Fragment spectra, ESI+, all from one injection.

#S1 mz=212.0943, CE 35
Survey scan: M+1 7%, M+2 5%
strong (>30%): 212.0946 [precursor]
medium (5-30%): 90.0917 [C4H12NO+] 123.0110 [C3H7O3S+]
weak (<5%): 58.0659 [C3H8N+] 72.0814 [C4H10N+] 168.0686 [C5H14NO3S+]
Call: Ion formula C7H18NO4S+; adduct and structure open. Likely class: Organic sulfonic acids and derivatives. Confidence 1.00. Retention time: 21.1 min.

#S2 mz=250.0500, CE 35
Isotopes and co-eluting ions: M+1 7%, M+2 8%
strong (>30%): 57.0840 63.0109 [C4HN+•] 160.9670 [C3H6KO3S+] 250.0514 [precursor]
Call: Ion formula C7H17KNO4S+; adduct and structure open. This ion alone may not settle the call. Confidence 0.97. Retention time: 21.1 min.

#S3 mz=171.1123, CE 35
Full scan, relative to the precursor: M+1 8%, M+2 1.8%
strong (>30%): 125.1073 [C7H13N2+] 171.1125 [precursor]
medium (5-30%): 72.0449 [C3H6NO+] 89.0713 [C3H9N2O+]
weak (<5%): 82.0447 83.0859 [C6H11+] 108.0811 [C7H10N+] 114.0914 [C6H12NO+] 118.1075 126.0915 [C7H12NO+] 142.0861 [C7H12NO2+] 153.1017 [C8H13N2O+] 154.0859 [C8H12NO2+]
Call: Ion formula C8H15N2O2+; adduct and structure open. Confidence 0.99. Retention time: 21.2 min.
Chance of each structure for C8H14N2O2 [M+H]+: 0.10 1,5-diazecane-2,6-dione, O=C1CCCCNC(=O)CCN1; 0.90 something else

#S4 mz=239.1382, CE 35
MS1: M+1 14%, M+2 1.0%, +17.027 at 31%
strong (>30%): 193.1333 [C11H17N2O+] 239.1385 [precursor]
medium (5-30%): 56.0503 [C3H6N+] 148.1121 [C10H14N+] 164.1067 [C10H14NO+] 165.1386 [C10H17N2+] 166.1226 [C10H16NO+] 176.1070 [C11H14NO+] 212.1277 [C11H18NO3+] 221.1281 [C12H17N2O2+]
weak (<5%): 194.1182 [C11H16NO2+]
Call: Ion formula C12H19N2O3+; adduct and structure open. Likely class: Carboxylic acids and derivatives. Confidence 0.98. Retention time: 21.3 min.

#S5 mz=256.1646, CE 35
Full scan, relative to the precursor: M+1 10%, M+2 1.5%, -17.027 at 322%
strong (>30%): 193.1333 [C11H17N2O+] 239.1386 [C12H19N2O3+]
medium (5-30%): 166.9755 212.0319 212.1285 [C11H18NO3+] 221.1291 [C12H17N2O2+]
weak (<5%): 89.0604 116.1557 119.0851 165.1392 233.9277
Call: Likely formula C12H18N2O3 ([M+NH4]+, ion C12H22N3O3+). Confidence 0.94. Retention time: 21.3 min.

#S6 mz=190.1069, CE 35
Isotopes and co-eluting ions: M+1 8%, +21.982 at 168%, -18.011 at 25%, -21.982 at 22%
strong (>30%): 98.0603 [C5H8NO+] 116.0706 [C5H10NO2+]
medium (5-30%): 127.0755 [C7H11O2+] 149.0239 162.0553 168.0518 190.1077 [precursor]
weak (<5%): 83.0255 94.1150
Call: Ion formula C8H16NO4+; adduct and structure open. Confidence 1.00. Retention time: 21.4 min.

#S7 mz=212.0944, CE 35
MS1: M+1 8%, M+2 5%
strong (>30%): 212.0947 [precursor]
medium (5-30%): 90.0917 [C4H12NO+] 123.0111 [C3H7O3S+]
weak (<5%): 58.0659 [C3H8N+] 72.0813 [C4H10N+] 168.0685 [C5H14NO3S+]
Call: Ion formula C7H18NO4S+; adduct and structure open. Likely class: Organic sulfonic acids and derivatives. Confidence 1.00. Retention time: 21.5 min.

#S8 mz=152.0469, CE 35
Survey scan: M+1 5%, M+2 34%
strong (>30%): 152.0471 [precursor]
medium (5-30%): 58.0659 [C3H8N+] 59.0737
Call: Ion formula C6H11KNO+; adduct and structure open. This ion alone may not settle the call. Confidence 0.93. Retention time: 21.5 min.

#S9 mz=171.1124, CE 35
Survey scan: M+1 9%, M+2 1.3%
strong (>30%): 125.1073 [C7H13N2+] 171.1124 [precursor]
medium (5-30%): 72.0449 [C3H6NO+] 89.0713 [C3H9N2O+]
weak (<5%): 82.0310 83.0859 [C6H11+] 108.0813 [C7H10N+] 114.0913 [C6H12NO+] 126.0912 [C7H12NO+] 142.0860 [C7H12NO2+] 153.0906 153.1016 [C8H13N2O+] 154.0861 [C8H12NO2+]
Call: Ion formula C8H15N2O2+; adduct and structure open. Confidence 0.99. Retention time: 21.6 min.
Chance of each structure for C8H14N2O2 [M+H]+: 0.10 1,5-diazecane-2,6-dione, O=C1CCCCNC(=O)CCN1; 0.90 something else

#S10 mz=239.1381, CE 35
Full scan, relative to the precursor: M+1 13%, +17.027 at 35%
strong (>30%): 193.1333 [C11H17N2O+] 239.1384 [precursor]
medium (5-30%): 148.1115 [C10H14N+] 164.1080 [C10H14NO+] 165.1383 [C10H17N2+] 166.1227 [C10H16NO+] 176.1068 [C11H14NO+] 194.1185 [C11H16NO2+] 212.1277 [C11H18NO3+] 221.1277 [C12H17N2O2+]
weak (<5%): 56.0502
Call: Ion formula C12H19N2O3+; adduct and structure open. Likely class: Carboxylic acids and derivatives. Confidence 0.98. Retention time: 21.7 min.

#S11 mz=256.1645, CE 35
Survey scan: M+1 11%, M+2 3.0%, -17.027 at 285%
strong (>30%): 193.1332 [C11H17N2O+] 239.1384 [C12H19N2O3+]
medium (5-30%): 89.0602 165.1388 [C10H17N2+] 166.9751 212.0323 212.1282 [C11H18NO3+] 221.1292 [C12H17N2O2+]
weak (<5%): 69.9908 74.0854 133.0858
Call: Likely formula C12H18N2O3 ([M+NH4]+, ion C12H22N3O3+). Confidence 0.94. Retention time: 21.7 min.

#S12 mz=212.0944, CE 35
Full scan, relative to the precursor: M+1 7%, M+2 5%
strong (>30%): 212.0947 [precursor]
medium (5-30%): 90.0917 [C4H12NO+] 123.0110 [C3H7O3S+]
weak (<5%): 58.0660 [C3H8N+] 72.0814 [C4H10N+] 168.0686 [C5H14NO3S+]
Call: Ion formula C7H18NO4S+; adduct and structure open. Likely class: Organic sulfonic acids and derivatives. Confidence 1.00. Retention time: 21.9 min.

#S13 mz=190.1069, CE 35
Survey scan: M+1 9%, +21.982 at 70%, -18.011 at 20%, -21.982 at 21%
strong (>30%): 98.0602 [C5H8NO+] 116.0706 [C5H10NO2+]
medium (5-30%): 149.0238 162.0553 173.0815 [C8H13O4+] 190.1076 [precursor]
Call: Ion formula C8H16NO4+; adduct and structure open. Likely class: Carboxylic acids and derivatives. Confidence 1.00. Retention time: 21.9 min.

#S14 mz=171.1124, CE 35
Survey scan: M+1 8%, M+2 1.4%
strong (>30%): 171.1125 [precursor]
medium (5-30%): 72.0450 [C3H6NO+] 89.0714 [C3H9N2O+] 125.1073 [C7H13N2+]
weak (<5%): 83.0858 [C6H11+] 108.0810 [C7H10N+] 111.0811 114.0916 [C6H12NO+] 125.1454 126.0912 [C7H12NO+] 142.0859 [C7H12NO2+] 153.1018 [C8H13N2O+] 154.0862 [C8H12NO2+]
Call: Ion formula C8H15N2O2+; adduct and structure open. Confidence 0.99. Retention time: 22.0 min.
Chance of each structure for C8H14N2O2 [M+H]+: 0.10 1,5-diazecane-2,6-dione, O=C1CCCCNC(=O)CCN1; 0.90 something else

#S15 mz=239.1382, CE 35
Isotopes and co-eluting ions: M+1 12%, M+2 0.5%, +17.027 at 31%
strong (>30%): 193.1333 [C11H17N2O+] 239.1387 [precursor]
medium (5-30%): 165.1385 [C10H17N2+] 166.1224 [C10H16NO+] 176.1068 [C11H14NO+] 212.1280 [C11H18NO3+] 221.1278 [C12H17N2O2+]
weak (<5%): 56.0503 110.0609 148.1124 [C10H14N+] 164.1077 [C10H14NO+] 184.1342 193.1064 194.1183 [C11H16NO2+]
Call: Ion formula C12H19N2O3+; adduct and structure open. Confidence 0.98. Retention time: 22.1 min.

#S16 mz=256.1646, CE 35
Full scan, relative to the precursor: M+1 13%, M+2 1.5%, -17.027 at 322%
strong (>30%): 193.1332 [C11H17N2O+] 239.1386 [C12H19N2O3+]
medium (5-30%): 165.1392 [C10H17N2+] 212.0325 212.1297 221.1293 [C12H17N2O2+]
weak (<5%): 89.0603 133.0858 164.1060 166.9752 193.8911
Call: Likely formula C12H18N2O3 ([M+NH4]+, ion C12H22N3O3+). Confidence 0.94. Retention time: 22.1 min.

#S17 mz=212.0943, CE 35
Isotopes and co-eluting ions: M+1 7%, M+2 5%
strong (>30%): 212.0946 [precursor]
medium (5-30%): 90.0917 [C4H12NO+]
weak (<5%): 58.0658 [C3H8N+] 72.0813 [C4H10N+] 123.0110 [C3H7O3S+] 168.0687 [C5H14NO3S+]
Call: Ion formula C7H18NO4S+; adduct and structure open. Likely class: Organic sulfonic acids and derivatives. Confidence 1.00. Retention time: 22.3 min.

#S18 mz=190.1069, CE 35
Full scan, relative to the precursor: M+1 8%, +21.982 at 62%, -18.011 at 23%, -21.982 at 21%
strong (>30%): 98.0603 [C5H8NO+] 116.0708 [C5H10NO2+]
medium (5-30%): 141.0258 149.0231 158.8664 190.1077 [precursor]
Call: Ion formula C8H16NO4+; adduct and structure open. Likely class: Carboxylic acids and derivatives. Confidence 1.00. Retention time: 22.4 min.

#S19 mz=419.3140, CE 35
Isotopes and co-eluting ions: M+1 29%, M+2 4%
strong (>30%): 71.0861 [C5H11+] 149.0232 [C8H5O3+]
medium (5-30%): 57.0706 [C4H9+] 85.1017 [C6H13+] 274.8604 314.1707
weak (<5%): 50.9120 60.0823
Call: Ion formula C26H43O4+; adduct and structure open. Confidence 1.00. Retention time: 22.4 min.

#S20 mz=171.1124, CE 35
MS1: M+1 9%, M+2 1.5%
strong (>30%): 171.1125 [precursor]
medium (5-30%): 72.0449 [C3H6NO+] 89.0713 [C3H9N2O+] 125.1073 [C7H13N2+]
weak (<5%): 53.9217 83.0861 [C6H11+] 108.0811 [C7H10N+] 114.0912 [C6H12NO+] 126.0912 [C7H12NO+] 142.0862 [C7H12NO2+] 153.1014 153.9083 154.0860 [C8H12NO2+]
Call: Ion formula C8H15N2O2+; adduct and structure open. Confidence 0.99. Retention time: 22.4 min.
Chance of each structure for C8H14N2O2 [M+H]+: 0.10 1,5-diazecane-2,6-dione, O=C1CCCCNC(=O)CCN1; 0.90 something else

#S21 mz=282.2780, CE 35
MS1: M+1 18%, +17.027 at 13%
strong (>30%): 55.9939 69.0705 [C5H9+] 71.0859 [C5H11+] 83.0862 [C6H11+] 89.9467 95.0858 [C7H11+] 97.1015 [C7H13+] 107.0856 [C8H11+] 108.0518 214.9394
Call: Ion formula C18H36NO+; adduct and structure open. Confidence 1.00. Retention time: 22.5 min.

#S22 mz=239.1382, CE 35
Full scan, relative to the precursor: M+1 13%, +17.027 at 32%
strong (>30%): 193.1333 [C11H17N2O+] 239.1388 [precursor]
medium (5-30%): 148.1129 [C10H14N+] 164.1080 [C10H14NO+] 165.1386 [C10H17N2+] 166.1224 [C10H16NO+] 176.1068 [C11H14NO+] 212.1278 [C11H18NO3+] 221.1282 [C12H17N2O2+]
weak (<5%): 56.0504 193.1077 194.1188 [C11H16NO2+]
Call: Ion formula C12H19N2O3+; adduct and structure open. Likely class: Carboxylic acids and derivatives. Confidence 0.98. Retention time: 22.5 min.

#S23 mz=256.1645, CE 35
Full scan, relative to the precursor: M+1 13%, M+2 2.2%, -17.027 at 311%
strong (>30%): 193.1333 [C11H17N2O+] 239.1387 [C12H19N2O3+]
medium (5-30%): 166.9754 212.0327 212.1283 [C11H18NO3+] 221.1284 [C12H17N2O2+]
weak (<5%): 89.0603 110.0735 165.1395 [C10H17N2+]
Call: Likely formula C12H18N2O3 ([M+NH4]+, ion C12H22N3O3+). Confidence 0.94. Retention time: 22.5 min.

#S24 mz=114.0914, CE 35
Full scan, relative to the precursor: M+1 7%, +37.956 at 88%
strong (>30%): 70.0657 [C4H8N+] 88.0764 [C4H10NO+]
medium (5-30%): 59.9172 66.9067 98.9138
Call: Ion formula C6H12NO+; adduct and structure open. Confidence 0.92. Retention time: 22.6 min.
Chance of each structure for C6H11NO [M+H]+: 0.26 2,4,5-trimethyl-2,5-dihydro-1,3-oxazole, CC1=NC(C)OC1C; 0.74 something else

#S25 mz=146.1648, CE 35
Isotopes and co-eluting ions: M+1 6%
strong (>30%): 72.0813 [C4H10N+] 112.1121 146.1649 [precursor]
medium (5-30%): 75.0923 [C3H11N2+] 90.9758 129.1390 [C7H17N2+]
Call: [M+H]+ of C7H19N3: spermidine, NCCCCNCCCN, or an isomer much like it. Likely class: Organonitrogen compounds. Confidence 0.90. Retention time: 22.6 min.
Chance of each structure for C7H19N3 [M+H]+: 0.45 spermidine, NCCCCNCCCN; 0.55 something else

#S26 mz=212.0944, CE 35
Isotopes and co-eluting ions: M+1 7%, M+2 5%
strong (>30%): 212.0946 [precursor]
medium (5-30%): 90.0917 [C4H12NO+] 123.0110 [C3H7O3S+]
weak (<5%): 58.0659 [C3H8N+] 72.0813 [C4H10N+] 168.0685 [C5H14NO3S+]
Call: Ion formula C7H18NO4S+; adduct and structure open. Likely class: Organic sulfonic acids and derivatives. Confidence 1.00. Retention time: 22.7 min.

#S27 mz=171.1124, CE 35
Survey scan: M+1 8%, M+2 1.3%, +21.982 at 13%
strong (>30%): 125.1073 [C7H13N2+] 171.1125 [precursor]
medium (5-30%): 72.0449 [C3H6NO+] 89.0713 [C3H9N2O+]
weak (<5%): 83.0860 [C6H11+] 108.0811 [C7H10N+] 114.0915 [C6H12NO+] 126.0912 [C7H12NO+] 142.0863 [C7H12NO2+] 143.1172 153.1022 [C8H13N2O+] 154.0862 [C8H12NO2+]
Call: Ion formula C8H15N2O2+; adduct and structure open. Confidence 0.99. Retention time: 22.8 min.
Chance of each structure for C8H14N2O2 [M+H]+: 0.10 1,5-diazecane-2,6-dione, O=C1CCCCNC(=O)CCN1; 0.90 something else

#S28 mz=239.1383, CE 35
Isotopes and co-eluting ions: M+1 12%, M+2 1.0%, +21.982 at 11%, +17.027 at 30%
strong (>30%): 193.1332 [C11H17N2O+] 239.1387 [precursor]
medium (5-30%): 148.1119 [C10H14N+] 164.1066 [C10H14NO+] 165.1383 [C10H17N2+] 166.1223 [C10H16NO+] 176.1067 [C11H14NO+] 212.1277 [C11H18NO3+] 221.1281 [C12H17N2O2+]
weak (<5%): 56.0503 [C3H6N+] 126.0552 127.0587 193.1058 194.1181
Call: Ion formula C12H19N2O3+; adduct and structure open. Likely class: Carboxylic acids and derivatives. Confidence 0.98. Retention time: 22.9 min.
Chance of each structure for C12H18N2O3 [M+H]+: 0.04 O=C(O)C1C2CNCC(C2)C2CCCC(=O)N21; 0.04 2-amino-6-(2-formyl-5-methylpyrrol-1-yl)hexanoic acid, Cc1ccc(C=O)n1CCCCC(N)C(=O)O (in silico); 0.03 O=C(O)C1CC2(CN1)CC1(CCCC1)NC2=O; 0.89 something else

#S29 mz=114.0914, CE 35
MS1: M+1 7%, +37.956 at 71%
strong (>30%): 70.0659 [C4H8N+] 88.0762 [C4H10NO+]
medium (5-30%): 59.0164 67.9224 88.0653
Call: Ion formula C6H12NO+; adduct and structure open. Confidence 0.92. Retention time: 23.0 min.
Chance of each structure for C6H11NO [M+H]+: 0.26 2,4,5-trimethyl-2,5-dihydro-1,3-oxazole, CC1=NC(C)OC1C; 0.74 something else

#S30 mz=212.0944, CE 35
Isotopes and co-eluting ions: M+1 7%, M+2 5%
strong (>30%): 212.0946 [precursor]
medium (5-30%): 90.0917 [C4H12NO+] 123.0111 [C3H7O3S+]
weak (<5%): 58.0659 [C3H8N+] 72.0813 [C4H10N+] 168.0685 [C5H14NO3S+]
Call: Ion formula C7H18NO4S+; adduct and structure open. Likely class: Organic sulfonic acids and derivatives. Confidence 1.00. Retention time: 23.1 min.

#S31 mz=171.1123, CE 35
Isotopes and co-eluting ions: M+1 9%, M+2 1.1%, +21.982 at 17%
strong (>30%): 171.1125 [precursor]
medium (5-30%): 72.0450 [C3H6NO+] 89.0714 [C3H9N2O+] 114.0914 [C6H12NO+] 125.1073 [C7H13N2+] 126.0914 [C7H12NO+] 142.0860 [C7H12NO2+] 154.0861 [C8H12NO2+]
weak (<5%): 83.0860 [C6H11+] 108.0806 [C7H10N+] 111.0804 153.1018 [C8H13N2O+]
Call: Ion formula C8H15N2O2+; adduct and structure open. Confidence 0.99. Retention time: 23.2 min.
Chance of each structure for C8H14N2O2 [M+H]+: 0.10 1,5-diazecane-2,6-dione, O=C1CCCCNC(=O)CCN1; 0.90 something else

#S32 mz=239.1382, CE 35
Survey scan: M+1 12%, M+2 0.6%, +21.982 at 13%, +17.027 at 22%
strong (>30%): 193.1333 [C11H17N2O+] 239.1386 [precursor]
medium (5-30%): 148.1116 [C10H14N+] 164.1070 [C10H14NO+] 165.1383 [C10H17N2+] 166.1221 [C10H16NO+] 176.1067 [C11H14NO+] 194.1171 [C11H16NO2+] 212.1276 [C11H18NO3+] 221.1282 [C12H17N2O2+]
weak (<5%): 56.0501 [C3H6N+] 149.0962 184.1321
Call: Ion formula C12H19N2O3+; adduct and structure open. Likely class: Carboxylic acids and derivatives. Confidence 0.98. Retention time: 23.3 min.

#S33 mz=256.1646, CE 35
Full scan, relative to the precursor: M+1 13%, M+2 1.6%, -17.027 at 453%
strong (>30%): 193.1334 [C11H17N2O+] 239.1388 [C12H19N2O3+]
medium (5-30%): 165.1392 [C10H17N2+] 212.0326 212.1274 [C11H18NO3+] 221.1287 [C12H17N2O2+]
weak (<5%): 65.9669 89.0604 166.9750 202.2575
Call: Likely formula C12H18N2O3 ([M+NH4]+, ion C12H22N3O3+). Confidence 0.94. Retention time: 23.3 min.

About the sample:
Species: Mus musculus
Mass spectrometer: Thermo Q Exactive Orbitrap
Genotype: Akita diabetic dam
Material: fetal heart
Treatment: 13C-glucose infusion of dam for 3 hours
Health: diabetic pregnancy (hyperglycemic)
Time: embryonic day 12
Sample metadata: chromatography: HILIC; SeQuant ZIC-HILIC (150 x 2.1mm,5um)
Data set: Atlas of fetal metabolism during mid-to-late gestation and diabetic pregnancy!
